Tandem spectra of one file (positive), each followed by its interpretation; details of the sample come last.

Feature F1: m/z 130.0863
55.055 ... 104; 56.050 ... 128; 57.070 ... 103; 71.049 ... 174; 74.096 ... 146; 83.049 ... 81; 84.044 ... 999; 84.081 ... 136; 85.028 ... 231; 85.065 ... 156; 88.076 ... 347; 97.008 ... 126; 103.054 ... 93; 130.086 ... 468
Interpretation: Composition C6H12NO2+; not identified further. (p = 1.00). Eluted at 33 s.
Assigned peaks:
55.055: C4H7+ (loss of C2H5NO2)
56.050: C3H6N+ (loss of C3H6O2)
57.070: C4H9+ (loss of C2H3NO2)
71.049: C4H7O+ (loss of C2H5NO)
74.096: C4H12N+ (loss of C2O2)
83.049: C5H7O+ (loss of CH5NO)
84.044: C4H6NO+ (loss of C2H6O)
84.081: C5H10N+ (loss of CH2O2)
85.028: C4H5O2+ (loss of C2H7N)
85.065: C5H9O+ (loss of CH3NO)
88.076: C4H10NO+ (loss of C2H2O)
130.086: precursor

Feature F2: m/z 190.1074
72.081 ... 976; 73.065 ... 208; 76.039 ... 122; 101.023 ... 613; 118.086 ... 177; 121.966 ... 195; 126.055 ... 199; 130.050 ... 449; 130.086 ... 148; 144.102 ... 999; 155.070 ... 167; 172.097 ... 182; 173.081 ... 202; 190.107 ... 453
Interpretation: Composition C8H16NO4+; not identified further. (p = 1.00). Eluted at 26 s.
Assigned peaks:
72.081: C4H10N+
73.065: C4H9O+
76.039: C2H6NO2+
101.023: C4H5O3+ (loss of C4H11NO)
118.086: C5H12NO2+ (loss of C3H4O2)
126.055: C6H8NO2+ (loss of C2H8O2)
130.050: C5H8NO3+ (loss of C3H8O)
130.086: C6H12NO2+ (loss of C2H4O2)
144.102: C7H14NO2+ (loss of CH2O2)
155.070: C8H11O3+ (loss of H2O + NH3)
172.097: C8H14NO3+ (loss of H2O)
173.081: C8H13O4+ (loss of NH3)
190.107: precursor

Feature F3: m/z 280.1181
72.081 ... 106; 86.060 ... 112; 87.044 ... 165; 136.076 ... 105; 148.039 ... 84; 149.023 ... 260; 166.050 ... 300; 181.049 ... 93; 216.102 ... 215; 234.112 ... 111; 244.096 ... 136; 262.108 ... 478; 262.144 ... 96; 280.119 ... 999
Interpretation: Composition C14H18NO5+; not identified further. (p = 0.99). Eluted at 36 s.
Assigned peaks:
72.081: C4H10N+
86.060: C4H8NO+
87.044: C4H7O2+
136.076: C8H10NO+
148.039: C8H6NO2+
149.023: C8H5O3+
166.050: C8H8NO3+
181.049: C9H9O4+ (loss of C5H9NO)
216.102: C13H14NO2+ (loss of CH2O2 + H2O)
234.112: C13H16NO3+ (loss of CH2O2)
244.096: C14H14NO3+ (loss of 2 H2O)
262.108: C14H16NO4+ (loss of H2O)
280.119: precursor

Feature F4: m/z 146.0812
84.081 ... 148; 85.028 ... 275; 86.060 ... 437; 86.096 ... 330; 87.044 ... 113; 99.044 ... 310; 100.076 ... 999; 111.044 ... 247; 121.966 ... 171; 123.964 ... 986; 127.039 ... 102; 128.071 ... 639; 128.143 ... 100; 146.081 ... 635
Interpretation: Ion C6H12NO3+, likely [M+H]+ of C6H11NO3; structure open. (p = 0.91). Eluted at 28 s.
Assigned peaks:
84.081: C5H10N+ (loss of CH2O3)
85.028: C4H5O2+ (loss of C2H7NO)
86.060: C4H8NO+ (loss of C2H4O2)
87.044: C4H7O2+ (loss of C2H5NO)
99.044: C5H7O2+ (loss of CH5NO)
100.076: C5H10NO+ (loss of CH2O2)
111.044: C6H7O2+ (loss of H2O + NH3)
128.071: C6H10NO2+ (loss of H2O)
146.081: precursor

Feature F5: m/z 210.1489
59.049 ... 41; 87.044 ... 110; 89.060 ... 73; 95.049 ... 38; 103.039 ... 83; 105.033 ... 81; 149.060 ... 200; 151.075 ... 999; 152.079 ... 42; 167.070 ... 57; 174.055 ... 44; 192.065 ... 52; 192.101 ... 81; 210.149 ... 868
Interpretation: Composition C12H20NO2+; not identified further. (p = 0.99). Eluted at 39 s.
Assigned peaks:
59.049: C3H7O+
87.044: C4H7O2+
105.033: C7H5O+
151.075: C9H11O2+ (loss of C3H9N)
210.149: precursor

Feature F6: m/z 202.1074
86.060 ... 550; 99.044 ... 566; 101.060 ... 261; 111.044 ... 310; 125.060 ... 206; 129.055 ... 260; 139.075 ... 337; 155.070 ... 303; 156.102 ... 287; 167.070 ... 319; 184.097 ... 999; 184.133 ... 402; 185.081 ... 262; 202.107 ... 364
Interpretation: Composition C9H16NO4+; not identified further. (p = 0.99). Eluted at 41 s.
Assigned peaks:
86.060: C4H8NO+
99.044: C5H7O2+
101.060: C5H9O2+
111.044: C6H7O2+ (loss of C3H9NO2)
125.060: C7H9O2+ (loss of C2H7NO2)
129.055: C6H9O3+ (loss of C3H7NO)
139.075: C8H11O2+ (loss of CH5NO2)
155.070: C8H11O3+ (loss of CH5NO)
156.102: C8H14NO2+ (loss of CH2O2)
167.070: C9H11O3+ (loss of H2O + NH3)
184.097: C9H14NO3+ (loss of H2O)
185.081: C9H13O4+ (loss of NH3)
202.107: precursor

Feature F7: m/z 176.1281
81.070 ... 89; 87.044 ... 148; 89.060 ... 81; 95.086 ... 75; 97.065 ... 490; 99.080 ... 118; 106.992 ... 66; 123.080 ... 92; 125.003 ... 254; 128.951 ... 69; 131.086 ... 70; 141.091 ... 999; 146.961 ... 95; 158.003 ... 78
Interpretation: Ion C8H18NO3+, likely [M+NH4]+ of C8H14O3; structure open. (p = 0.92). Eluted at 46 s.
Assigned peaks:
81.070: C6H9+ (loss of C2H9NO3)
87.044: C4H7O2+ (loss of C4H11NO)
89.060: C4H9O2+ (loss of C4H9NO)
95.086: C7H11+ (loss of CH7NO3)
97.065: C6H9O+ (loss of C2H9NO2)
99.080: C6H11O+ (loss of C2H7NO2)
123.080: C8H11O+ (loss of 2 H2O + NH3)
141.091: C8H13O2+ (loss of H2O + NH3)
Possible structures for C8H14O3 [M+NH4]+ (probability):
5-ethyl-5-[(1R)-1-hydroxyethyl]oxolan-2-one, CCC1(C(C)O)CCC(=O)O1, p=0.05
4-ethyl-5-oxohexanoic acid, CCC(CCC(=O)O)C(C)=O, p=0.05
6-(1-hydroxyethyl)-5-methyloxan-2-one, CC(O)C1OC(=O)CCC1C, p=0.04
none of these, p=0.86

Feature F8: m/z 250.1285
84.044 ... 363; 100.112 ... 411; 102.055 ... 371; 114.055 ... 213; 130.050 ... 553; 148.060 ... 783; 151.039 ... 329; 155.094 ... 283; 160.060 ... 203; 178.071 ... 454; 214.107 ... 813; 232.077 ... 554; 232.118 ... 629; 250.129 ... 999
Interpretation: Ion C10H20NO6+, likely [M+H]+ of C10H19NO6; structure open. (p = 0.92). Eluted at 24 s.
Assigned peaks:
84.044: C4H6NO+
100.112: C6H14N+
102.055: C4H8NO2+
114.055: C5H8NO2+
130.050: C5H8NO3+
148.060: C5H10NO4+
151.039: C8H7O3+ (loss of C2H13NO3)
160.060: C6H10NO4+ (loss of C4H10O2)
178.071: C6H12NO5+ (loss of C4H8O)
214.107: C10H16NO4+ (loss of 2 H2O)
232.118: C10H18NO5+ (loss of H2O)
250.129: precursor
Possible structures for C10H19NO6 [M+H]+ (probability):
Conagenin, CC(O)C(C)C(O)C(=O)NC(C)(CO)C(=O)O, p=0.16
none of these, p=0.84

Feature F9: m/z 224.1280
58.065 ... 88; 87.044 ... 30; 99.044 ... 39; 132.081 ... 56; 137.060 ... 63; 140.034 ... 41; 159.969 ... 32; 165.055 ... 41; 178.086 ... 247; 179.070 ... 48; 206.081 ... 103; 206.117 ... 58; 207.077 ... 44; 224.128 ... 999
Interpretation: Composition C12H18NO3+; not identified further. (p = 0.99). Eluted at 33 s.
Assigned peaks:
58.065: C3H8N+
87.044: C4H7O2+
99.044: C5H7O2+
132.081: C9H10N+ (loss of C3H8O3)
137.060: C8H9O2+ (loss of C4H9NO)
140.034: C6H6NO3+ (loss of C6H12)
165.055: C9H9O3+ (loss of C3H9N)
178.086: C10H12NO2+ (loss of C2H6O)
179.070: C10H11O3+ (loss of C2H7N)
206.117: C12H16NO2+ (loss of H2O)
224.128: precursor

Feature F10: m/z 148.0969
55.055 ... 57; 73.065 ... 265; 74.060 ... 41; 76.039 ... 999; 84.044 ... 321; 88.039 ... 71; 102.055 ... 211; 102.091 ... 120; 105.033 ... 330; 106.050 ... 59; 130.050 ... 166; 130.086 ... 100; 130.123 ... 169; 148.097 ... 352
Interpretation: Composition C6H14NO3+; not identified further. Class: Carboxylic acids and derivatives. (p = 1.00). Eluted at 21 s.
Assigned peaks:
55.055: C4H7+ (loss of C2H7NO3)
73.065: C4H9O+ (loss of C2H5NO2)
74.060: C3H8NO+ (loss of C3H6O2)
76.039: C2H6NO2+ (loss of C4H8O)
84.044: C4H6NO+ (loss of C2H8O2)
88.039: C3H6NO2+ (loss of C3H8O)
102.055: C4H8NO2+ (loss of C2H6O)
102.091: C5H12NO+ (loss of CH2O2)
106.050: C3H8NO3+ (loss of C3H6)
130.086: C6H12NO2+ (loss of H2O)
148.097: precursor

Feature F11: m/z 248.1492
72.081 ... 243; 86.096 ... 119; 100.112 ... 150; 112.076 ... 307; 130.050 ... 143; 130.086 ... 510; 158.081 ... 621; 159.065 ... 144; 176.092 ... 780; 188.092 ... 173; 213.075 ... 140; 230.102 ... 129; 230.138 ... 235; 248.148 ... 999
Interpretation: Ion C11H22NO5+, likely [M+H]+ of C11H21NO5; structure open. Class: Carboxylic acids and derivatives. (p = 0.98). Eluted at 26 s.
Assigned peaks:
72.081: C4H10N+
86.096: C5H12N+
100.112: C6H14N+
112.076: C6H10NO+
130.050: C5H8NO3+
130.086: C6H12NO2+
158.081: C7H12NO3+ (loss of C4H10O2)
159.065: C7H11O4+ (loss of C4H11NO)
176.092: C7H14NO4+ (loss of C4H8O)
188.092: C8H14NO4+ (loss of C3H8O)
230.138: C11H20NO4+ (loss of H2O)
248.148: precursor

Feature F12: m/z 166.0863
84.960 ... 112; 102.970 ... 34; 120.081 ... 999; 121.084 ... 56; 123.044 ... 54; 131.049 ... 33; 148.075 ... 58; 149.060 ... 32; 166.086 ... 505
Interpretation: Composition C9H12NO2+; not identified further. (p = 1.00). Eluted at 23 s.
Assigned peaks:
120.081: C8H10N+ (loss of CH2O2)
123.044: C7H7O2+ (loss of C2H5N)
148.075: C9H10NO+ (loss of H2O)
166.086: precursor

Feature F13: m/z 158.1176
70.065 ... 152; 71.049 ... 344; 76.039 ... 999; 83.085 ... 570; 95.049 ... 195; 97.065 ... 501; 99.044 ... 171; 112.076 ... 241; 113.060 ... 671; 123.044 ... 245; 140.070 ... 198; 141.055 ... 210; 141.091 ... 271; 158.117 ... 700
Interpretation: Composition C8H16NO2+; not identified further. (p = 1.00). Eluted at 26 s.
Assigned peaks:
70.065: C4H8N+ (loss of C4H8O2)
71.049: C4H7O+ (loss of C4H9NO)
76.039: C2H6NO2+ (loss of C6H10)
83.085: C6H11+ (loss of C2H5NO2)
95.049: C6H7O+ (loss of C2H9NO)
97.065: C6H9O+ (loss of C2H7NO)
99.044: C5H7O2+ (loss of C3H9N)
112.076: C6H10NO+ (loss of C2H6O)
113.060: C6H9O2+ (loss of C2H7N)
141.091: C8H13O2+ (loss of NH3)
158.117: precursor

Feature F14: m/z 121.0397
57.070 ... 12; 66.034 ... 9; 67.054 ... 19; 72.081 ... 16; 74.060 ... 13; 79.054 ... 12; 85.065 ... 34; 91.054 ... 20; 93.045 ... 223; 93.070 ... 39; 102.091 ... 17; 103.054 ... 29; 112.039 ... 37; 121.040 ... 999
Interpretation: Composition C6H5N2O+; not identified further. (p = 0.99). Eluted at 24 s.
Assigned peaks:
66.034: C4H4N+ (loss of C2HNO)
93.045: C5H5N2+ (loss of CO)
121.040: precursor
Possible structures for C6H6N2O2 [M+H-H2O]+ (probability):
Urocanic acid, O=C(O)C=Cc1cnc[nH]1, p=0.30
none of these, p=0.70

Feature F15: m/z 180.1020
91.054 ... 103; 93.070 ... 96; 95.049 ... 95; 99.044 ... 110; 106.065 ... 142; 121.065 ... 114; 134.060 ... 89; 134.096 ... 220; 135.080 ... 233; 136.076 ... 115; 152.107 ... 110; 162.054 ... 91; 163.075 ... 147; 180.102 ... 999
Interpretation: Ion C10H14NO2+, likely [M+H]+ of C10H13NO2; structure open. (p = 0.84). Eluted at 34 s.
Assigned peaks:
91.054: C7H7+ (loss of C3H7NO2)
93.070: C7H9+ (loss of C3H5NO2)
95.049: C6H7O+ (loss of C4H7NO)
99.044: C5H7O2+ (loss of C5H7N)
106.065: C7H8N+ (loss of C3H6O2)
121.065: C8H9O+ (loss of C2H5NO)
134.060: C8H8NO+ (loss of C2H6O)
134.096: C9H12N+ (loss of CH2O2)
135.080: C9H11O+ (loss of CH3NO)
136.076: C8H10NO+ (loss of C2H4O)
152.107: C9H14NO+ (loss of CO)
163.075: C10H11O2+ (loss of NH3)
180.102: precursor

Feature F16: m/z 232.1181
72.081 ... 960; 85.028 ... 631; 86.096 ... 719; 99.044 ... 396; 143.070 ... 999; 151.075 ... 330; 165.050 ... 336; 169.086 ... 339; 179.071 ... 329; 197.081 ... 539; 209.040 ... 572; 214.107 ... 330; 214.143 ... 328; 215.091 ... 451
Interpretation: Composition C10H18NO5+; not identified further. (p = 0.99). Eluted at 44 s.
Assigned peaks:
85.028: C4H5O2+
99.044: C5H7O2+
143.070: C7H11O3+ (loss of C3H7NO2)
151.075: C9H11O2+ (loss of CH7NO3)
169.086: C9H13O3+ (loss of CH5NO2)
179.071: C10H11O3+ (loss of 2 H2O + NH3)
197.081: C10H13O4+ (loss of H2O + NH3)
214.107: C10H16NO4+ (loss of H2O)
215.091: C10H15O5+ (loss of NH3)

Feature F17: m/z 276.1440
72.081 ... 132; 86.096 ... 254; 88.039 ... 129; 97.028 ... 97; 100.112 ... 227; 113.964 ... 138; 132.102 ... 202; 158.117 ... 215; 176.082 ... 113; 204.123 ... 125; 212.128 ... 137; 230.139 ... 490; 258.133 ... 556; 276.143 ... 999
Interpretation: Composition C12H22NO6+; not identified further. Class: Carboxylic acids and derivatives. (p = 0.99). Eluted at 27 s.
Assigned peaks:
72.081: C4H10N+
86.096: C5H12N+
88.039: C3H6NO2+
97.028: C5H5O2+
100.112: C6H14N+
132.102: C6H14NO2+
158.117: C8H16NO2+
204.123: C9H18NO4+ (loss of C3H4O2)
212.128: C11H18NO3+ (loss of CH2O2 + H2O)
230.139: C11H20NO4+ (loss of CH2O2)
258.133: C12H20NO5+ (loss of H2O)
276.143: precursor

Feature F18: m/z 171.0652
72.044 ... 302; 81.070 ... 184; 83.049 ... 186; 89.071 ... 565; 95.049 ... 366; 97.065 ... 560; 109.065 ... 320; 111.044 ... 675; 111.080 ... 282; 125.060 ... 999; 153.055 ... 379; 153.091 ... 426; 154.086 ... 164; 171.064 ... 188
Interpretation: Composition C8H11O4+; not identified further. (p = 1.00). Eluted at 31 s.
Assigned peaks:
81.070: C6H9+ (loss of C2H2O4)
83.049: C5H7O+ (loss of C3H4O3)
95.049: C6H7O+ (loss of C2H4O3)
97.065: C6H9O+ (loss of C2H2O3)
109.065: C7H9O+ (loss of CH2O3)
111.044: C6H7O2+ (loss of C2H4O2)
125.060: C7H9O2+ (loss of CH2O2)
153.055: C8H9O3+ (loss of H2O)
171.064: precursor

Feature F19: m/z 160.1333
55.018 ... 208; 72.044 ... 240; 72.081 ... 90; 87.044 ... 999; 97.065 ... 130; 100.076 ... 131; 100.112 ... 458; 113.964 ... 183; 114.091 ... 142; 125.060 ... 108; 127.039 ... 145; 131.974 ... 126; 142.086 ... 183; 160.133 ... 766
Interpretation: Composition C8H18NO2+; not identified further. (p = 0.99). Eluted at 24 s.
Assigned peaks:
55.018: C3H3O+
72.044: C3H6NO+ (loss of C5H12O)
72.081: C4H10N+ (loss of C4H8O2)
87.044: C4H7O2+ (loss of C4H11N)
97.065: C6H9O+ (loss of C2H9NO)
100.076: C5H10NO+ (loss of C3H8O)
100.112: C6H14N+ (loss of C2H4O2)
114.091: C6H12NO+ (loss of C2H6O)
160.133: precursor

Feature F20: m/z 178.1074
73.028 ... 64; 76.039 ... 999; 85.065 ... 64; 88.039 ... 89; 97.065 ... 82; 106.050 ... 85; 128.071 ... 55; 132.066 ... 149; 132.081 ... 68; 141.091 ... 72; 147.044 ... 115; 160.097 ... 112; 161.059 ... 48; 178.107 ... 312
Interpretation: Ion C7H16NO4+, likely [M+H]+ of C7H15NO4; structure open. (p = 0.81). Eluted at 23 s.
Assigned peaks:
73.028: C3H5O2+
76.039: C2H6NO2+
85.065: C5H9O+ (loss of C2H7NO3)
88.039: C3H6NO2+ (loss of C4H10O2)
97.065: C6H9O+ (loss of CH7NO3)
106.050: C3H8NO3+ (loss of C4H8O)
128.071: C6H10NO2+ (loss of CH6O2)
132.066: C5H10NO3+ (loss of C2H6O)
160.097: C7H14NO3+ (loss of H2O)
178.107: precursor

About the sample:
Source given for the study: built environment
Acquired on: Q Exactive
This injection: extract: 50% ethanol; setting: teaching building; method: C18 positive ESI Q Exactive Plus; surface location: Male Statue; material: wood surface swab
Dataset: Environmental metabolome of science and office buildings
Tags: built environment
Accession: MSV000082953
